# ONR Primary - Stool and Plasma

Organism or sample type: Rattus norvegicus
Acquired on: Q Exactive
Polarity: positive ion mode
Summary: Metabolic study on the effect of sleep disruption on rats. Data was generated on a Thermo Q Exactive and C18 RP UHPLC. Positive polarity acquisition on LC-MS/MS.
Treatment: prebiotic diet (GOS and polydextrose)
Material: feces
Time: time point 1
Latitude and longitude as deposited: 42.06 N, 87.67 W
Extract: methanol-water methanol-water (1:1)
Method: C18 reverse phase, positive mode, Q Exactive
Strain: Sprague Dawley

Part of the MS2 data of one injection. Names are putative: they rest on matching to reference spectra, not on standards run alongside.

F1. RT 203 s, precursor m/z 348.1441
344.933	1
313.106	11	C18H17O5+ loss of H2O + NH3
310.870	1
296.100	9
295.096	100	C18H15O4+ loss of 2 H2O + NH3
285.115	1
277.085	3
271.097	3
268.104	2
267.102	26	C17H15O3+ loss of CH7NO3
253.086	9	C16H13O3+ loss of C2H9NO3
249.091	8	C17H13O2+ loss of CH9NO4
225.090	6
221.096	3
192.875	1
188.942	1
180.925	1
107.049	2
84.081	3
What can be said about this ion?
Ion formula C18H22NO6+; adduct and structure open.

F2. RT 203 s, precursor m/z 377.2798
377.279	100	C22H37N2O3+ precursor
360.253	15	C22H34NO3+ loss of NH3
359.270	27	C22H35N2O2+ loss of H2O
342.244	30	C22H32NO2+ loss of H2O + NH3
271.169	17
253.159	11
243.173	13
225.162	11
215.107	7
175.075	11	C11H11O2+
169.102	10	C13H13+
163.075	10	C10H11O2+
151.075	10	C9H11O2+
147.080	13	C10H11O+
145.102	8	C11H13+
135.080	7	C9H11O+
121.101	23	C9H13+
116.071	10	C5H10NO2+
109.102	10	C8H13+
109.029	7	C6H5O2+
107.086	9	C8H11+
95.086	15	C7H11+
93.071	20	C7H9+
84.081	16	C5H10N+
81.070	13	C6H9+
79.055	10	C6H7+
72.081	79	C4H10N+
70.066	11	C4H8N+
Which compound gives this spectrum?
Likely formula C22H36N2O3 ([M+H]+, ion C22H37N2O3+).

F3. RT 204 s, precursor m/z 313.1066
313.107	36	C18H17O5+ precursor
296.100	10
295.096	100	C18H15O4+ loss of H2O
278.089	3
277.086	31	C18H13O3+ loss of 2 H2O
271.097	2
268.105	3
267.101	39	C17H15O3+ loss of CH2O2
259.075	5	C18H11O2+ loss of 3 H2O
254.089	2
253.086	25	C16H13O3+ loss of C2H4O2
250.094	3
249.091	30	C17H13O2+ loss of CH2O2 + H2O
239.106	3
231.080	6	C17H11O+ loss of CH6O4
226.094	1
225.091	14	C15H13O2+ loss of C3H4O3
221.096	12	C16H13O+ loss of C2H4O4
219.083	2
219.061	1
211.075	2
207.080	3
173.060	4	C11H9O2+
147.044	2
145.065	4
120.081	3
108.053	1
107.049	32	C7H7O+
Which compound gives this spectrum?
Likely formula C18H16O5 ([M+H]+, ion C18H17O5+).

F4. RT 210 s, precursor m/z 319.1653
301.154	16
273.160	23	C16H21N2O2+ loss of CH2O2
259.143	9
231.149	6	C14H19N2O+ loss of C3H4O3
194.081	55	C10H12NO3+
185.093	4	C8H13N2O3+
176.070	5	C10H10NO2+
166.086	100	C9H12NO2+
148.075	95	C9H10NO+
130.086	6	C6H12NO2+
124.076	5	C7H10NO+
116.070	6	C5H10NO2+
84.081	9	C5H10N+
70.066	4	C4H8N+
53.002	4
Identity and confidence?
Likely formula C17H22N2O4 ([M+H]+, ion C17H23N2O4+).

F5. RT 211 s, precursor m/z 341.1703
341.171	63	C16H25N2O6+ precursor
297.145	6	C14H21N2O5+ loss of C2H4O
295.165	21	C15H23N2O4+ loss of CH2O2
251.138	5	C13H19N2O3+ loss of C3H6O3
227.103	4
210.076	8	C10H12NO4+
192.066	8	C10H10NO3+
184.097	4	C9H14NO3+
183.086	5
182.081	100	C9H12NO3+
166.086	29	C9H12NO2+
166.050	9	C8H8NO3+
164.071	15	C9H10NO2+
154.086	13	C8H12NO2+
140.071	21	C7H10NO2+
139.063	4
138.091	4	C8H12NO+
138.055	6	C7H8NO2+
132.102	4	C6H14NO2+
126.055	15	C6H8NO2+
125.047	3
112.076	4	C6H10NO+
86.097	24	C5H12N+
84.081	3
84.045	3
82.066	3
74.061	3
69.071	4	C5H9+
What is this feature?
Ion formula C16H25N2O6+; adduct and structure open.

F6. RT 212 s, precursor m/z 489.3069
458.694	2
374.242	5
355.178	2
270.123	2
262.163	7
261.159	67	C15H21N2O2+
234.168	3
233.165	74	C14H21N2O+
229.155	25	C11H21N2O3+
166.903	2
155.840	2
130.087	3
120.081	44	C8H10N+
116.071	39	C5H10NO2+
89.060	3
86.097	100	C5H12N+
84.081	2
70.066	5	C4H8N+
67.088	2
Identity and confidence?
Likely formula C26H40N4O5 ([M+H]+, ion C26H41N4O5+).
Structure candidates for C26H40N4O5 [M+H]+, most likely first: CCC(C)C(N)C(=O)NC(Cc1ccccc1)C(=O)NC(C(=O)N1CCCC1C(=O)O)C(C)CC (in silico), p=0.09; CCC(C)C(N)C(=O)NC(Cc1ccccc1)C(=O)NC(CC(C)C)C(=O)N1CCCC1C(=O)O (in silico), p=0.03; CCC(C)C(NC(=O)C(Cc1ccccc1)NC(=O)C(N)CC(C)C)C(=O)N1CCCC1C(=O)O (in silico), p=0.03; other, p=0.85

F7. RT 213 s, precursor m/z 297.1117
297.110	16	C18H17O4+ precursor
279.102	12	C18H15O3+ loss of H2O
248.127	4
165.053	5
150.063	4
149.060	100	C9H9O2+
133.065	32	C9H9O+
123.045	5	C7H7O2+
107.049	9	C7H7O+
84.081	6
Which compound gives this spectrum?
Ion formula C18H17O4+; adduct and structure open.

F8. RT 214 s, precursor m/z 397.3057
397.307	67	C22H41N2O4+ precursor
379.295	100	C22H39N2O3+ loss of H2O
379.248	16
361.286	52	C22H37N2O2+ loss of 2 H2O
344.258	24	C22H34NO2+ loss of 2 H2O + NH3
290.211	20
121.101	9	C9H13+
107.086	9	C8H11+
95.085	12	C7H11+
86.097	12	C5H12N+
84.081	15	C5H10N+
81.070	13	C6H9+
72.081	59	C4H10N+
70.066	15	C4H8N+
What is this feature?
Likely formula C22H40N2O4 ([M+H]+, ion C22H41N2O4+).
Structure candidates for C22H40N2O4 [M+H]+, most likely first: CCCCCC(O)C=CC1C(O)CC(=O)C1CCCCC(=O)NCCCCN (in silico), p=0.13; other, p=0.87

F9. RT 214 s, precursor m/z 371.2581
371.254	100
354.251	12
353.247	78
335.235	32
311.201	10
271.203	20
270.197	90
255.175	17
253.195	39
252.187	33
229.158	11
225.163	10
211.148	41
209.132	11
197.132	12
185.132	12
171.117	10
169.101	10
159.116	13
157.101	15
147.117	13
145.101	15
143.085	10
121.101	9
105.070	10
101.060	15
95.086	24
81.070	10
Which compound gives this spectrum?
Unassigned.

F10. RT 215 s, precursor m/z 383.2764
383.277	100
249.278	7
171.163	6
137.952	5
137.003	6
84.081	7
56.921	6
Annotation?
No confident match or formula.

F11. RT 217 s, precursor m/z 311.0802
311.080	100	C12H15N4O4S+ precursor
246.106	1
245.103	15	C12H13N4O2+ loss of H2O2S
236.033	4
230.079	3
218.023	12	C6H8N3O4S+ loss of C6H7N
173.058	3
157.081	2
157.015	2
156.077	84	C6H10N3O2+
156.011	63	C6H6NO2S+
155.069	5
154.061	3	C6H8N3O2+
127.050	2	C5H7N2O2+
110.060	2	C6H8NO+
109.048	1
108.045	32	C6H6NO+
92.050	19	C6H6N+
68.050	2
65.039	1	C5H5+
Annotation?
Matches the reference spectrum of Sulfadimethoxine. Formula C12H14N4O4S, ion [M+H]+, structure c1cc(N)ccc1S(=O)(=O)Nc1cc(OC)nc(OC)n1. Could also be Sulfadoxine (COc1ncnc(NS(=O)(=O)c2ccc(N)cc2)c1OC).

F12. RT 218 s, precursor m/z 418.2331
418.232	13	C22H32N3O5+ precursor
400.224	6	C22H30N3O4+ loss of H2O
253.155	6	C13H21N2O3+
225.160	13	C12H21N2O2+
208.096	5
157.911	5
140.070	100	C7H10NO2+
122.114	5
86.097	6	C5H12N+
84.081	6	C5H10N+
72.081	5	C4H10N+
70.066	5	C4H8N+
52.912	4
What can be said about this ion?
Likely formula C22H31N3O5 ([M+H]+, ion C22H32N3O5+).
Structure candidates for C22H31N3O5 [M+H]+, most likely first: CCC(C)C(NC(=O)C1CCCN1C(C)=O)C(=O)NC(Cc1ccccc1)C(=O)O (in silico), p=0.10; CC(=O)N1CCCC1C(=O)NC(CC(C)C)C(=O)NC(Cc1ccccc1)C(=O)O (in silico), p=0.04; CC(=O)N1CCCC1C(=O)NC(Cc1ccccc1)C(=O)NC(CC(C)C)C(=O)O, p=0.03; other, p=0.83

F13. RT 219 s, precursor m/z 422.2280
279.171	8	C15H23N2O3+
257.149	13
230.157	10
229.154	100	C11H21N2O3+
211.144	15	C11H19N2O2+
185.129	10	C9H17N2O2+
183.029	6	C8H7O5+
143.081	7	C6H11N2O2+
128.107	7	C7H14NO+
116.071	49	C5H10NO2+
98.060	5	C5H8NO+
86.097	55	C5H12N+
84.081	10	C5H10N+
83.111	5
74.061	15	C3H8NO+
70.066	11	C4H8N+
Which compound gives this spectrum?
Likely formula C21H31N3O6 ([M+H]+, ion C21H32N3O6+).

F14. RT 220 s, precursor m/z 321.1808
321.182	14	C17H25N2O4+ precursor
304.174	5
303.170	22	C17H23N2O3+ loss of H2O
293.185	9	C16H25N2O3+ loss of CO
285.159	3
276.179	6
275.175	32	C16H23N2O2+ loss of CH2O2
261.161	5
233.164	8	C14H21N2O+ loss of C3H4O3
196.097	22	C10H14NO3+
179.089	3
178.086	54	C10H12NO2+
169.105	6
168.102	100	C9H14NO2+
164.989	2
150.091	78	C9H12NO+
136.075	17	C8H10NO+
134.097	3
126.091	44	C7H12NO+
109.084	3
108.081	55	C7H10N+
84.081	4	C5H10N+
83.086	19	C6H11+
69.002	2
65.979	2
57.004	2
55.055	7	C4H7+
Identity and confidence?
Likely formula C17H24N2O4 ([M+H]+, ion C17H25N2O4+).

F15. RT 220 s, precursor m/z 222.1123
222.112	100	C12H16NO3+ precursor
204.110	14
203.107	35
199.996	8
176.980	7
175.075	5	C11H11O2+ loss of CH5NO
167.038	4
162.064	6
161.060	18	C10H9O2+ loss of C2H7NO
149.059	5	C9H9O2+ loss of C3H7NO
141.081	4
133.101	4	C10H13+ loss of C2H3NO3
124.048	13
123.044	44	C7H7O2+ loss of C5H9NO
122.060	23	C7H8NO+
103.894	4
101.060	13	C5H9O2+
83.049	6	C5H7O+
67.055	5	C5H7+
58.066	5	C3H8N+
55.055	14	C4H7+
52.055	3
What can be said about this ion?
Ion formula C12H16NO3+; adduct and structure open.

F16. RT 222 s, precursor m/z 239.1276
239.129	3	C13H19O4+ precursor
221.117	20	C13H17O3+ loss of H2O
204.109	4
203.106	100	C13H15O2+ loss of 2 H2O
175.075	5	C11H11O2+ loss of C2H8O2
161.060	23	C10H9O2+ loss of C3H10O2
149.059	4
147.044	4
139.039	3
123.044	56	C7H7O2+
115.021	3
95.086	3
93.070	4	C7H9+
83.086	4	C6H11+
69.070	3
55.055	4
51.045	2
Which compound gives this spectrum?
Likely formula C13H18O4 ([M+H]+, ion C13H19O4+).
Structure candidates for C13H18O4 [M+H]+, most likely first: 7-(3,5-dihydroxyphenyl)heptanoic acid, O=C(O)CCCCCCc1cc(O)cc(O)c1 (in silico), p=0.19; other, p=0.81

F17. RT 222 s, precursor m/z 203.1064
203.106	100	C13H15O2+ precursor
185.132	6
175.075	5	C11H11O2+ loss of C2H4
161.059	34	C10H9O2+ loss of C3H6
149.060	6	C9H9O2+ loss of C4H6
123.044	13	C7H7O2+ loss of C6H8
Annotation?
Ion formula C13H15O2+; adduct and structure open. May be an in-source fragment.

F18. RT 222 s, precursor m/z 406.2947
406.296	100	C24H40NO4+ precursor
388.285	33	C24H38NO3+ loss of H2O
358.766	5
353.249	8	C24H33O2+ loss of 2 H2O + NH3
243.091	5
159.117	13	C12H15+
147.117	6	C11H15+
145.168	5
133.102	6	C10H13+
121.101	8	C9H13+
109.102	5	C8H13+
90.933	4
86.097	5	C5H12N+
84.081	8	C5H10N+
70.066	4	C4H8N+
What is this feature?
Ion formula C24H40NO4+; adduct and structure open. Class: Steroids and steroid derivatives.
Structure candidates for C24H39NO4 [M+H]+, most likely first: CC(CCC(=O)O)C1CCC2C3C(O)CC4CC(N)CCC4(C)C3CC(=O)C12C, p=0.12; CC(CCC(=O)O)C1CCC2C3NC(=O)CC4CC(O)CCC4(C)C3CCC12C, p=0.10; CC(CCC(N)=O)C1CCC2C3C(O)CC4CC(O)CCC4(C)C3CC(=O)C12C, p=0.07; CC(CCC(=O)O)C1CCC2C(CC=O)C(C3(C)CCC(N)CC3=O)CCC12C, p=0.06; CC(CCC(N)=O)C1CCC2C3C(=O)C(O)C4CC(O)CCC4(C)C3CCC12C (in silico), p=0.04; other, p=0.61

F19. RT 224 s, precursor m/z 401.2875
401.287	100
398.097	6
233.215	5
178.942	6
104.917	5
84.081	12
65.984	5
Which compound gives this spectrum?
Unknown.

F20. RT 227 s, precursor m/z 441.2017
441.201	1	C24H29N2O6+ precursor
291.134	1	C15H19N2O4+ from *C(=O)NCCCCNC(=O)C=Cc1ccc(O)c(OC)c1
266.157	2
265.154	26	C14H21N2O3+ from *NCCCCNC(=O)C=Cc1ccc(O)c(OC)c1
248.128	4	C14H18NO3+ from *CCCCNC(=O)C=Cc1ccc(O)c(OC)c1
178.058	6
177.054	100	C10H9O3+ feruloyl acylium
145.028	23	C9H5O2+
117.033	1	C8H5O+
89.108	2
72.081	1
Best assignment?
[M+H]+ of Diferuloyl putrescine (C24H28N2O6); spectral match. COc1cc(C=CC(=O)NCCCCNC(=O)C=Cc2ccc(O)c(OC)c2)ccc1O
